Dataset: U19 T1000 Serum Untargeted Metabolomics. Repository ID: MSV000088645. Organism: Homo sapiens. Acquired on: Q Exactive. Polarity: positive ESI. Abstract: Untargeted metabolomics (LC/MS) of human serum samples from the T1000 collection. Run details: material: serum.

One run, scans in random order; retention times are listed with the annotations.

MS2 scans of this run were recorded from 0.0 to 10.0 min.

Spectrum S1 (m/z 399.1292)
64.9779 = 55; 80.9482 = 60; 85.0286 = 64 C4H5O2+; 128.9538 = 61; 181.0863 = 1000 C10H13O3+; 182.0897 = 135; 223.0968 = 278 C12H15O4+; 224.1001 = 41; 247.0968 = 61 C14H15O4+; 339.1084 = 61 C16H19O8+; 381.1190 = 64 C18H21O9+
Annotation: The ion is C18H23O10+. Retention time: 208 s.

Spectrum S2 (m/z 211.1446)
70.0655 = 267 C4H8N+; 72.0811 = 24; 80.9481 = 59; 86.0966 = 499 C5H12N+; 88.0757 = 30; 96.0808 = 32; 98.0602 = 118 C5H8NO+; 107.0858 = 30; 109.0651 = 26; 119.0607 = 37; 126.1281 = 36; 138.1281 = 73 C9H16N+; 141.1390 = 66; 155.1547 = 53 C9H19N2+; 167.1544 = 26 C10H19N2+; 183.1496 = 218 C10H19N2O+; 194.1183 = 28 C11H16NO2+; 211.1445 = 1000 C11H19N2O2+ (precursor)
Annotation: Tentative: Cyclo(proline-leucine) (C11H18N2O2, [M+H]+), CC(C)CC1NC(=O)C2CCCN2C1=O, or a close isomer. Belongs to Carboxylic acids and derivatives. Retention time: 147 s.

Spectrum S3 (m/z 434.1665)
85.0287 = 60 C4H5O2+; 90.9767 = 49; 181.0863 = 1000 C10H13O3+; 182.0899 = 129; 223.0968 = 598 C12H15O4+; 224.1006 = 89; 241.1071 = 75 C12H17O5+; 339.1081 = 64 C16H19O8+; 381.1187 = 215 C18H21O9+; 382.1221 = 45; 399.1289 = 55 C18H23O10+
Annotation: Ion C18H28NO11+, likely [M+NH4]+ of C18H24O11; structure open. Retention time: 207 s.

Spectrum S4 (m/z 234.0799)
58.9955 = 93 C2H3S+; 77.1067 = 53; 84.0809 = 214 C5H10N+; 86.9899 = 50 C3H3OS+; 88.0395 = 154 C3H6NO2+; 105.0007 = 96 C3H5O2S+; 113.9640 = 117 C3NO2S+; 130.0867 = 267 C6H12NO2+; 142.0692 = 71 C7H12NS+; 165.9202 = 49; 188.0746 = 1000 C8H14NO2S+; 189.0779 = 113; 192.8937 = 51; 193.8891 = 49; 195.1033 = 48; 203.9179 = 48; 210.9518 = 103; 234.0795 = 113 C9H16NO4S+ (precursor)
Annotation: Ion C9H16NO4S+, likely [M+H]+ of C9H15NO4S; structure open. Retention time: 59 s.
Possible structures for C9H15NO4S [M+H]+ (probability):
- CC(C)CC1(C(=O)O)NC(C(=O)O)CS1 (in silico), p=16%
- other, p=84%

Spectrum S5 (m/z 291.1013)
84.0810 = 47 C5H10N+; 116.0167 = 234 C4H6NOS+; 130.0867 = 112 C6H12NO2+; 142.0689 = 84 C7H12NS+; 144.0117 = 119 C5H6NO2S+; 162.0222 = 236 C5H8NO3S+; 188.0743 = 66 C8H14NO2S+; 245.0956 = 1000 C10H17N2O3S+; 246.0995 = 95; 291.1012 = 79 C11H19N2O5S+ (precursor)
Annotation: Ion C11H19N2O5S+, likely [M+H]+ of C11H18N2O5S; structure open. Class: Carboxylic acids and derivatives. Retention time: 151 s.

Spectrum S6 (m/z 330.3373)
55.0749 = 14; 57.0704 = 20 C4H9+; 69.0704 = 14 C5H9+; 70.0655 = 28; 71.0859 = 28 C5H11+; 80.9481 = 61; 88.0759 = 115; 90.9769 = 71; 102.0917 = 24; 106.0864 = 57; 123.1558 = 14; 149.0600 = 67; 220.9350 = 45; 312.3260 = 34 C20H42NO+; 313.3304 = 19; 330.3371 = 1000 C20H44NO2+ (precursor)
Annotation: The ion is C20H44NO2+. Class: Fatty Acyls. Retention time: 315 s.
